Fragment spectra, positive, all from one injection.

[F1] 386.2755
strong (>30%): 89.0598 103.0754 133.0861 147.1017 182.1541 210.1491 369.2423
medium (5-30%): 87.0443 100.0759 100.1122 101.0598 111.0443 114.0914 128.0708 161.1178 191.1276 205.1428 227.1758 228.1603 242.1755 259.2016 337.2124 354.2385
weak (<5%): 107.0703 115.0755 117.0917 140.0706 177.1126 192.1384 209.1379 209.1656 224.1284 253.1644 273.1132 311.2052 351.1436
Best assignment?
Ion formula C17H40NO8+; adduct and structure open. Retention 4.7 min.
Peaks: 253.1644 C11H25O6+ | 210.1491 C12H20NO2+ | 205.1428 C10H21O4+ | 191.1276 C9H19O4+ | 182.1541 C11H20NO+ | 161.1178 C8H17O3+ | 147.1017 C7H15O3+ | 133.0861 C6H13O3+ | 111.0443 C6H7O2+ | 103.0754 C5H11O2+ | 101.0598 C5H9O2+ | 89.0598 C4H9O2+ | 87.0443 C4H7O2+

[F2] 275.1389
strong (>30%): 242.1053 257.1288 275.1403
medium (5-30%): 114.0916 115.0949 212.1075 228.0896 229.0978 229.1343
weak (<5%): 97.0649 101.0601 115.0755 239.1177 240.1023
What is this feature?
Likely formula C15H18N2O3 ([M+H]+, ion C15H19N2O3+). Retention 4.8 min.
Peaks: 275.1403 precursor | 257.1288 C15H17N2O2+ (H2O lost) | 242.1053 C14H14N2O2+• | 229.1343 C14H17N2O+ (CH2O2 lost) | 229.0978 C13H13N2O2+ (C2H6O lost) | 228.0896 C13H12N2O2+• | 212.1075 C14H14NO+ (CH5NO2 lost) | 114.0916 C6H12NO+

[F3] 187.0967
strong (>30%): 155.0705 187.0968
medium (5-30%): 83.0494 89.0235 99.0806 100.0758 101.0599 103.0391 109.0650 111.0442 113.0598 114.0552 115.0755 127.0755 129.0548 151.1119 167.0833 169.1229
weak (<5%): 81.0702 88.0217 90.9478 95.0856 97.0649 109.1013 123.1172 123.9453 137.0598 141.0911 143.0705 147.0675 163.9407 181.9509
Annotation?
Ion formula C9H15O4+; adduct and structure open. Retention 4.8 min.
Peaks: 187.0968 precursor | 155.0705 C8H11O3+ (CH4O lost) | 129.0548 C6H9O3+ (C3H6O lost) | 127.0755 C7H11O2+ (C2H4O2 lost) | 115.0755 C6H11O2+ (C3H4O2 lost) | 113.0598 C6H9O2+ (C3H6O2 lost) | 111.0442 C6H7O2+ (C3H8O2 lost) | 109.0650 C7H9O+ (C2H6O3 lost) | 103.0391 C4H7O3+ (C5H8O lost) | 101.0599 C5H9O2+ (C4H6O2 lost) | 99.0806 C6H11O+ (C3H4O3 lost) | 89.0235 C3H5O3+ (C6H10O lost) | 83.0494 C5H7O+ | 81.0702 C6H9+

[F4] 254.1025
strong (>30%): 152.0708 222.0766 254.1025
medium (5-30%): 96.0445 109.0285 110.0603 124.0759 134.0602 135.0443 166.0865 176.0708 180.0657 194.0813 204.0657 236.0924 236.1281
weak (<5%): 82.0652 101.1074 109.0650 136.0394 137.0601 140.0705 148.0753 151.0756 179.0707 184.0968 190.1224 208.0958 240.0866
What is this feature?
Ion formula C12H16NO5+; adduct and structure open. Retention 4.8 min.
Peaks: 254.1025 precursor | 236.0924 C12H14NO4+ (H2O lost) | 222.0766 C11H12NO4+ (CH4O lost) | 204.0657 C11H10NO3+ (CH6O2 lost) | 194.0813 C10H12NO3+ (C2H4O2 lost) | 180.0657 C9H10NO3+ (C3H6O2 lost) | 179.0707 C10H11O3+ (C2H5NO2 lost) | 176.0708 C10H10NO2+ (C2H6O3 lost) | 166.0865 C9H12NO2+ (C3H4O3 lost) | 152.0708 C8H10NO2+ | 137.0601 C8H9O2+ | 135.0443 C8H7O2+ | 134.0602 C8H8NO+ | 124.0759 C7H10NO+ | 110.0603 C6H8NO+ | 109.0650 C7H9O+ | 109.0285 C6H5O2+ | 96.0445 C5H6NO+

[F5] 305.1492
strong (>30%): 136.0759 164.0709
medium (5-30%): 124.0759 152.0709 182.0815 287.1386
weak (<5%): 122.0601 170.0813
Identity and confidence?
Ion formula C16H21N2O4+; adduct and structure open. Class: Pyridines and derivatives. Retention 4.9 min.
Peaks: 287.1386 C16H19N2O3+ (H2O lost) | 182.0815 C9H12NO3+ | 170.0813 C8H12NO3+ | 164.0709 C9H10NO2+ | 152.0709 C8H10NO2+ | 136.0759 C8H10NO+ | 124.0759 C7H10NO+

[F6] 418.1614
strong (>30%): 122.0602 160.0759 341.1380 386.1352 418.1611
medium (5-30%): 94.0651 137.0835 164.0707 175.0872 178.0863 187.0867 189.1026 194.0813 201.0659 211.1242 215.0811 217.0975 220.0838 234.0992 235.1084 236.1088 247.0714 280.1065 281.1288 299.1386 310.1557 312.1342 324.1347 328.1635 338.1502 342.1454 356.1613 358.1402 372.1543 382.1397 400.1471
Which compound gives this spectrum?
Likely formula C20H23N3O7 ([M+H]+, ion C20H24N3O7+). Retention 4.9 min.
Peaks: 418.1611 precursor | 386.1352 C19H20N3O6+ (CH4O lost) | 382.1397 C20H20N3O5+ (2 H2O lost) | 358.1402 C18H20N3O5+ (C2H4O2 lost) | 356.1613 C19H22N3O4+ (CH2O3 lost) | 342.1454 C18H20N3O4+ (C2H4O3 lost) | 338.1502 C19H20N3O3+ (CH4O4 lost) | 324.1347 C18H18N3O3+ (C2H6O4 lost) | 312.1342 C17H18N3O3+ | 310.1557 C18H20N3O2+ | 299.1386 C17H19N2O3+ | 281.1288 C17H17N2O2+ | 247.0714 C12H11N2O4+ | 235.1084 C12H15N2O3+ | 234.0992 C12H14N2O3+• | 217.0975 C12H13N2O2+ | 215.0811 C12H11N2O2+ | 201.0659 C11H9N2O2+ | 194.0813 C10H12NO3+ | 189.1026 C11H13N2O+ | 187.0867 C11H11N2O+ | 178.0863 C10H12NO2+ | 175.0872 C10H11N2O+ | 164.0707 C9H10NO2+ | 160.0759 C10H10NO+ | 122.0602 C7H8NO+ | 94.0651 C6H8N+

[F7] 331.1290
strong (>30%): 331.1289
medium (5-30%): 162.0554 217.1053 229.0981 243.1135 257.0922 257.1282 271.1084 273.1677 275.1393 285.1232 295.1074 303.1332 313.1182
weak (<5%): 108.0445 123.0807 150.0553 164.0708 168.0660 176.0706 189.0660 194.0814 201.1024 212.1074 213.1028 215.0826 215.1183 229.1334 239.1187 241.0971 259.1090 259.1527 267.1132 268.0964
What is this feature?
Ion formula C17H19N2O5+; adduct and structure open. Retention 5.1 min.
Peaks: 331.1289 precursor | 313.1182 C17H17N2O4+ (H2O lost) | 303.1332 C16H19N2O4+ (CO lost) | 295.1074 C17H15N2O3+ (2 H2O lost) | 285.1232 C16H17N2O3+ (CH2O2 lost) | 275.1393 C15H19N2O3+ (C2O2 lost) | 271.1084 C15H15N2O3+ (C2H4O2 lost) | 268.0964 C16H14NO3+ (CH5NO2 lost) | 267.1132 C16H15N2O2+ (CH2O2 + H2O lost) | 257.1282 C15H17N2O2+ (C2H2O3 lost) | 257.0922 C14H13N2O3+ (C3H6O2 lost) | 243.1135 C14H15N2O2+ (C3H4O3 lost) | 239.1187 C15H15N2O+ (C2H4O4 lost) | 229.1334 C14H17N2O+ | 229.0981 C13H13N2O2+ | 215.1183 C13H15N2O+ | 215.0826 C12H11N2O2+ | 213.1028 C13H13N2O+ | 212.1074 C14H14NO+ | 201.1024 C12H13N2O+ | 194.0814 C10H12NO3+ | 189.0660 C10H9N2O2+ | 176.0706 C10H10NO2+ | 168.0660 C8H10NO3+ | 164.0708 C9H10NO2+ | 162.0554 C9H8NO2+ | 150.0553 C8H8NO2+ | 123.0807 C8H11O+ | 108.0445 C6H6NO+

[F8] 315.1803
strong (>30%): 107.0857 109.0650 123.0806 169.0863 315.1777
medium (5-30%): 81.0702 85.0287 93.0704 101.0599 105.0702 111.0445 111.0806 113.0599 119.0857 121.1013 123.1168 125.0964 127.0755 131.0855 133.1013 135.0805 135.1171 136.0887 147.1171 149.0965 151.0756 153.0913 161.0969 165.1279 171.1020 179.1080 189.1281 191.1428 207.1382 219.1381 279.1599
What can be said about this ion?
Ion formula C16H27O6+; adduct and structure open. Retention 5.1 min.
Peaks: 315.1777 precursor | 279.1599 C16H23O4+ (2 H2O lost) | 219.1381 C14H19O2+ (C2H8O4 lost) | 207.1382 C13H19O2+ | 191.1428 C13H19O+ | 189.1281 C13H17O+ | 171.1020 C9H15O3+ | 169.0863 C9H13O3+ | 165.1279 C11H17O+ | 161.0969 C11H13O+ | 153.0913 C9H13O2+ | 151.0756 C9H11O2+ | 149.0965 C10H13O+ | 147.1171 C11H15+ | 135.1171 C10H15+ | 135.0805 C9H11O+ | 133.1013 C10H13+ | 131.0855 C10H11+ | 127.0755 C7H11O2+ | 125.0964 C8H13O+ | 123.1168 C9H15+ | 123.0806 C8H11O+ | 121.1013 C9H13+ | 119.0857 C9H11+ | 113.0599 C6H9O2+ | 111.0806 C7H11O+ | 111.0445 C6H7O2+ | 109.0650 C7H9O+ | 107.0857 C8H11+ | 105.0702 C8H9+ | 101.0599 C5H9O2+ | 93.0704 C7H9+ | 85.0287 C4H5O2+ | 81.0702 C6H9+

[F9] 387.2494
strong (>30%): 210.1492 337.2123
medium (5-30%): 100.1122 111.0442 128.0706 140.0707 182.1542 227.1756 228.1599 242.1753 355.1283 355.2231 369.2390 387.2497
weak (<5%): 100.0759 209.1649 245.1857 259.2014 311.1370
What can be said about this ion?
Likely formula C19H34N2O6 ([M+H]+, ion C19H35N2O6+). Retention 5.3 min.
Peaks: 387.2497 precursor | 369.2390 C19H33N2O5+ (H2O lost) | 355.2231 C18H31N2O5+ (CH4O lost) | 337.2123 C18H29N2O4+ (CH6O2 lost) | 259.2014 C13H27N2O3+ | 245.1857 C12H25N2O3+ | 242.1753 C13H24NO3+ | 228.1599 C12H22NO3+ | 227.1756 C12H23N2O2+ | 210.1492 C12H20NO2+ | 182.1542 C11H20NO+ | 140.0707 C7H10NO2+ | 128.0706 C6H10NO2+ | 111.0442 C6H7O2+ | 100.1122 C6H14N+

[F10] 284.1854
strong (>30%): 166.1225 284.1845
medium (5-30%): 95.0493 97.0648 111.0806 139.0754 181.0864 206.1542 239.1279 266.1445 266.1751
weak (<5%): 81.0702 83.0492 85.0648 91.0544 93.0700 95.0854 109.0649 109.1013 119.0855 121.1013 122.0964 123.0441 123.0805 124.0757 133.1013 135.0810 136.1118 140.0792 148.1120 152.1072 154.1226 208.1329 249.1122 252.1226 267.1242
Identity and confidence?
Ion formula probably C15H26NO4+. Another ion of the same compound would help confirm this. Retention 5.5 min.
Peaks: 284.1845 precursor | 266.1751 C15H24NO3+ (H2O lost) | 239.1279 C13H19O4+ (C2H7N lost) | 208.1329 C12H18NO2+ (C3H8O2 lost) | 206.1542 C13H20NO+ (C2H6O3 lost) | 181.0864 C10H13O3+ | 166.1225 C10H16NO+ | 154.1226 C9H16NO+ | 152.1072 C9H14NO+ | 139.0754 C8H11O2+ | 135.0810 C9H11O+ | 133.1013 C10H13+ | 123.0805 C8H11O+ | 123.0441 C7H7O2+ | 121.1013 C9H13+ | 119.0855 C9H11+ | 111.0806 C7H11O+ | 109.1013 C8H13+ | 109.0649 C7H9O+ | 97.0648 C6H9O+ | 95.0854 C7H11+ | 95.0493 C6H7O+ | 93.0700 C7H9+ | 91.0544 C7H7+ | 85.0648 C5H9O+ | 83.0492 C5H7O+ | 81.0702 C6H9+

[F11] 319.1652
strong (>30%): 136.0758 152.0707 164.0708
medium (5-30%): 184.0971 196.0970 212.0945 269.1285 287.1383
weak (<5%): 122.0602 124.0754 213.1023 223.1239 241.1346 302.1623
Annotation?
Likely formula C17H22N2O4 ([M+H]+, ion C17H23N2O4+). Retention 5.5 min.
Peaks: 287.1383 C16H19N2O3+ (CH4O lost) | 269.1285 C16H17N2O2+ (CH6O2 lost) | 241.1346 C15H17N2O+ (C2H6O3 lost) | 196.0970 C10H14NO3+ | 184.0971 C9H14NO3+ | 164.0708 C9H10NO2+ | 152.0707 C8H10NO2+ | 136.0758 C8H10NO+

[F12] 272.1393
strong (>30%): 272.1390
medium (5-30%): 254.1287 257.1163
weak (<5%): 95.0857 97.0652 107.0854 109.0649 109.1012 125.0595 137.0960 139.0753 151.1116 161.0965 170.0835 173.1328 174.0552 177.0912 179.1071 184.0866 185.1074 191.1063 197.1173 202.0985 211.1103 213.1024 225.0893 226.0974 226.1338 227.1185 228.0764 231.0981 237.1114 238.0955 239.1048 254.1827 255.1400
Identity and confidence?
Ion formula probably C15H18N3O2+. Retention 5.6 min.
Peaks: 272.1390 precursor | 257.1163 C14H15N3O2+• | 254.1287 C15H16N3O+ (H2O lost) | 239.1048 C14H13N3O+• | 228.0764 C12H10N3O2+ (C3H8 lost) | 227.1185 C14H15N2O+ (CH3NO lost) | 226.1338 C14H16N3+ (CH2O2 lost) | 226.0974 C13H12N3O+ (C2H6O lost) | 213.1024 C13H13N2O+ (C2H5NO lost) | 211.1103 C13H13N3+• | 202.0985 C11H12N3O+ (C4H6O lost) | 191.1063 C12H15O2+ (C3H3N3 lost) | 185.1074 C12H13N2+ (C3H5NO2 lost) | 184.0866 C11H10N3+ (C4H8O2 lost) | 179.1071 C11H15O2+ (C4H3N3 lost) | 177.0912 C11H13O2+ (C4H5N3 lost) | 174.0552 C10H8NO2+ (C5H10N2 lost) | 173.1328 C13H17+ (C2HN3O2 lost) | 170.0835 C11H10N2+• | 161.0965 C11H13O+ | 151.1116 C10H15O+ | 139.0753 C8H11O2+ | 137.0960 C9H13O+ | 125.0595 C7H9O2+ | 109.1012 C8H13+ | 109.0649 C7H9O+ | 107.0854 C8H11+ | 97.0652 C6H9O+ | 95.0857 C7H11+

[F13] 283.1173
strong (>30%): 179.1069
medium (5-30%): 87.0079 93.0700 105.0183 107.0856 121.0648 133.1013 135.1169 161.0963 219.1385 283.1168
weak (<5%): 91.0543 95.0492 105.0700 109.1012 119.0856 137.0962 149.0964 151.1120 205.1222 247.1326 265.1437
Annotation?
Likely formula C14H18O6 ([M+H]+, ion C14H19O6+). Retention 5.6 min.
Peaks: 283.1168 precursor | 179.1069 C11H15O2+ | 161.0963 C11H13O+ | 135.1169 C10H15+ | 133.1013 C10H13+ | 121.0648 C8H9O+ | 107.0856 C8H11+ | 105.0700 C8H9+ | 105.0183 C3H5O4+ | 93.0700 C7H9+ | 87.0079 C3H3O3+

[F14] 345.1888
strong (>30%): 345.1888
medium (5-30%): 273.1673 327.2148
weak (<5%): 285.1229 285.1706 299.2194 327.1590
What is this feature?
Likely formula C15H30O7 ([M+Na]+, ion C15H30NaO7+). Retention 5.6 min.
Possible structures for C15H30O7 [M+Na]+ (probability): 0.46 CCCCOCCOCCOCCOCCOCCC(=O)O | 0.04 CC(O)COC(C)COC(C)COC(C)COCCC(=O)O | 0.50 something else
Peaks: 345.1888 precursor | 273.1673 C12H26NaO5+ (C3H4O2 lost)

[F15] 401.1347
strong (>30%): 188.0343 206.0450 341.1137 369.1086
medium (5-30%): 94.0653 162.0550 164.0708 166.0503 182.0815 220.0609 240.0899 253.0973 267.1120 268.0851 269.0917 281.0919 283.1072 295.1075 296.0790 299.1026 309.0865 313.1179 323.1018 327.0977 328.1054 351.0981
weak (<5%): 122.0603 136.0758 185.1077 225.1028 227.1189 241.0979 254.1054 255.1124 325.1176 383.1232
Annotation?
Likely formula C20H20N2O7 ([M+H]+, ion C20H21N2O7+). Retention 5.7 min.
Peaks: 369.1086 C19H17N2O6+ (CH4O lost) | 351.0981 C19H15N2O5+ (CH6O2 lost) | 341.1137 C18H17N2O5+ (C2H4O2 lost) | 327.0977 C17H15N2O5+ (C3H6O2 lost) | 323.1018 C18H15N2O4+ (C2H6O3 lost) | 313.1179 C17H17N2O4+ (C3H4O3 lost) | 309.0865 C17H13N2O4+ (C3H8O3 lost) | 299.1026 C16H15N2O4+ | 296.0790 C16H12N2O4+• | 295.1075 C17H15N2O3+ | 283.1072 C16H15N2O3+ | 281.0919 C16H13N2O3+ | 269.0917 C15H13N2O3+ | 253.0973 C15H13N2O2+ | 220.0609 C11H10NO4+ | 206.0450 C10H8NO4+ | 188.0343 C10H6NO3+ | 182.0815 C9H12NO3+ | 166.0503 C8H8NO3+ | 164.0708 C9H10NO2+ | 162.0550 C9H8NO2+ | 94.0653 C6H8N+

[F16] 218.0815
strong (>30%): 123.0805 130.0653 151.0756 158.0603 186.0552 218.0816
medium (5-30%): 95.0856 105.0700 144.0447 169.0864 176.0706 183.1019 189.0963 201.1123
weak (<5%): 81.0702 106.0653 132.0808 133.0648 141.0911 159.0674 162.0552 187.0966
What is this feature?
Ion formula C12H12NO3+; adduct and structure open. Retention 5.7 min.
Possible structures for C12H13NO4 [M+H-H2O]+ (probability): 0.07 methyl 2-(3-hydroxy-1-methyl-2-oxoindol-3-yl)acetate, COC(=O)CC1(O)C(=O)N(C)c2ccccc21 | 0.04 ISO-1, COC(=O)CC1CC(c2ccc(O)cc2)=NO1 | 0.89 something else
Peaks: 218.0816 precursor | 186.0552 C11H8NO2+ (CH4O lost) | 176.0706 C10H10NO2+ (C2H2O lost) | 158.0603 C10H8NO+ (C2H4O2 lost) | 151.0756 C9H11O2+ (C3HNO lost) | 144.0447 C9H6NO+ (C3H6O2 lost) | 130.0653 C9H8N+ (C3H4O3 lost) | 105.0700 C8H9+

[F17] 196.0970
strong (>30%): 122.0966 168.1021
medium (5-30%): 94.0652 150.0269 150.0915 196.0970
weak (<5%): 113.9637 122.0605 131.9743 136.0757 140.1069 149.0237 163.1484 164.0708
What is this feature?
Likely formula C10H13NO3 ([M+H]+, ion C10H14NO3+). Retention 5.8 min.
Peaks: 196.0970 precursor | 168.1021 C9H14NO2+ (CO lost) | 150.0915 C9H12NO+ (CH2O2 lost) | 122.0966 C8H12N+ (C2H2O3 lost) | 94.0652 C6H8N+

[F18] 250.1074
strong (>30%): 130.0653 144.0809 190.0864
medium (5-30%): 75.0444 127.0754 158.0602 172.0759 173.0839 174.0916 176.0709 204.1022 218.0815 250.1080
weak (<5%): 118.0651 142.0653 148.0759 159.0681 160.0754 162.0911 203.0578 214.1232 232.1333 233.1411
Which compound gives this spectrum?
Likely formula C13H15NO4 ([M+H]+, ion C13H16NO4+). Class: Indoles and derivatives. Retention 5.8 min.
Peaks: 250.1080 precursor | 218.0815 C12H12NO3+ (CH4O lost) | 204.1022 C12H14NO2+ (CH2O2 lost) | 190.0864 C11H12NO2+ (C2H4O2 lost) | 176.0709 C10H10NO2+ (C3H6O2 lost) | 174.0916 C11H12NO+ (C2H4O3 lost) | 172.0759 C11H10NO+ (C2H6O3 lost) | 158.0602 C10H8NO+ (C3H8O3 lost) | 148.0759 C9H10NO+ | 144.0809 C10H10N+ | 130.0653 C9H8N+ | 127.0754 C7H11O2+ | 75.0444 C3H7O2+

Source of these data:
Organism or sample type: Pseudo-nitzschia galaxiae
Acquired on: Q-Exactive
This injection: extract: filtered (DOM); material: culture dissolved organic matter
Dataset: Pseudonitzschia Metabolomes
Keywords: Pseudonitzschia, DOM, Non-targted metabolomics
